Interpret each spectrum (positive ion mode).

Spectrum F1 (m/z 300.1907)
strong (>30%): 70.0654 [C4H8N+] 141.1022 [C7H13N2O+]
medium (5-30%): 86.0966 [C5H12N+] 169.0974 [C8H13N2O2+] 300.1907 [C14H26N3O4+ (precursor)]
weak (<5%): 83.9817 89.0598 203.1373 235.9826
Result: Ion C14H26N3O4+, likely [M+H]+ of C14H25N3O4; structure open. Class: Carboxylic acids and derivatives. RT 88 s.
Chance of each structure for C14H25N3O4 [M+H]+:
- 20% Ala-Ile-Pro, CCC(C)C(NC(=O)C(C)N)C(=O)N1CCCC1C(=O)O
- 7% Ala-Leu-Pro, CC(C)CC(NC(=O)C(C)N)C(=O)N1CCCC1C(=O)O
- 73% something else

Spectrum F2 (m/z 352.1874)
strong (>30%): 86.0965 [C5H12N+]
medium (5-30%): 136.0754 [C8H10NO+] 143.1177 [C7H15N2O+] 165.0543 [C9H9O3+] 171.1131 [C8H15N2O2+] 182.0810 [C9H12NO3+] 239.1023 [C11H15N2O4+]
weak (<5%): 69.0702 70.0655 [C4H8N+] 72.0811 [C4H10N+] 84.0805 193.0959 230.8310 278.1129 330.2787
Result: Ion C17H26N3O5+, likely [M+H]+ of C17H25N3O5; structure open. Class: Polypeptides. RT 124 s.
Chance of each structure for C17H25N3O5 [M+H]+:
- 47% Ile-Gly-Tyr, CCC(C)C(N)C(=O)NCC(=O)NC(Cc1ccc(O)cc1)C(=O)O
- 5% Gly-Leu-Tyr, CC(C)CC(NC(=O)CN)C(=O)NC(Cc1ccc(O)cc1)C(=O)O
- 3% Leu-Gly-Tyr, CC(C)CC(N)C(=O)NCC(=O)NC(Cc1ccc(O)cc1)C(=O)O
- 45% something else

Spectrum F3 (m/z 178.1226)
strong (>30%): 119.0492 [C8H7O+ (loss of C3H9N)] 178.1227 [C11H16NO+ (precursor)]
medium (5-30%): 55.9348 58.0656 [C3H8N+] 91.0543 [C7H7+ (loss of C4H9NO)] 128.9506 131.9745 146.9615 155.9746
weak (<5%): 88.0215 88.9682 113.9636 115.9790 120.0524 125.9608 135.9456 137.9641 141.9586 149.9845 153.9555 158.9608 159.9691
Result: The ion is C11H16NO+. RT 119 s.
Chance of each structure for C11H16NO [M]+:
- 28% (2-formylphenyl)methyl-trimethylazanium, C[N+](C)(C)Cc1ccccc1C=O
- 17% trimethyl(phenacyl)azanium, C[N+](C)(C)CC(=O)c1ccccc1
- 11% (3-formylphenyl)methyl-trimethylazanium, C[N+](C)(C)Cc1cccc(C=O)c1
- 7% (4-formylphenyl)methyl-trimethylazanium, C[N+](C)(C)Cc1ccc(C=O)cc1
- 37% something else

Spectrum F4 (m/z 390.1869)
strong (>30%): 86.0965 [C5H12N+] 102.0550 [C4H8NO2+] 149.0235 [C8H5O3+] 181.0608 [C8H9N2O3+] 231.0976 [C9H15N2O5+] 259.0924 [C10H15N2O6+]
medium (5-30%): 60.0448 [C2H6NO+] 70.0653 [C4H8N+] 72.0811 [C4H10N+] 84.0444 [C4H6NO+] 120.0807 [C8H10N+] 132.1020 [C6H14NO2+] 157.0607 [C6H9N2O3+] 168.0655 [C8H10NO3+] 186.0764 [C8H12NO4+] 197.1287 [C10H17N2O2+] 213.0869 [C9H13N2O4+] 243.1342 [C11H19N2O4+]
weak (<5%): 136.0391 [C7H6NO2+] 199.0720 232.1015 240.1349 [C11H18N3O3+]
Result: Ion C16H28N3O8+, likely [M+H]+ of C16H27N3O8; structure open. RT 129 s.

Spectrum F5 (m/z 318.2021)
strong (>30%): 159.1128 [C7H15N2O2+]
medium (5-30%): 60.0448 [C2H6NO+] 72.0810 [C4H10N+] 86.0965 [C5H12N+] 87.0554 [C3H7N2O+] 114.0912 [C6H12NO+] 187.1077 [C8H15N2O3+]
weak (<5%): 102.0914 132.1020 160.1162 173.1288
Result: Ion C14H28N3O5+, likely [M+H]+ of C14H27N3O5; structure open. Class: Carboxylic acids and derivatives. RT 121 s.
Chance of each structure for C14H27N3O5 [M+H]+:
- 15% Ser-Val-Leu, CC(C)CC(NC(=O)C(NC(=O)C(N)CO)C(C)C)C(=O)O
- 12% Ser-Val-Ile, CCC(C)C(NC(=O)C(NC(=O)C(N)CO)C(C)C)C(=O)O
- 73% something else

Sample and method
Source: Mus musculus
Instrument: Q Exactive
Preparation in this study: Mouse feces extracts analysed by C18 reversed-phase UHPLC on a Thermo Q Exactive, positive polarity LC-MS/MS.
Material: feces
Medium: high-fat diet
Title: SEED - Fpr1
Tags: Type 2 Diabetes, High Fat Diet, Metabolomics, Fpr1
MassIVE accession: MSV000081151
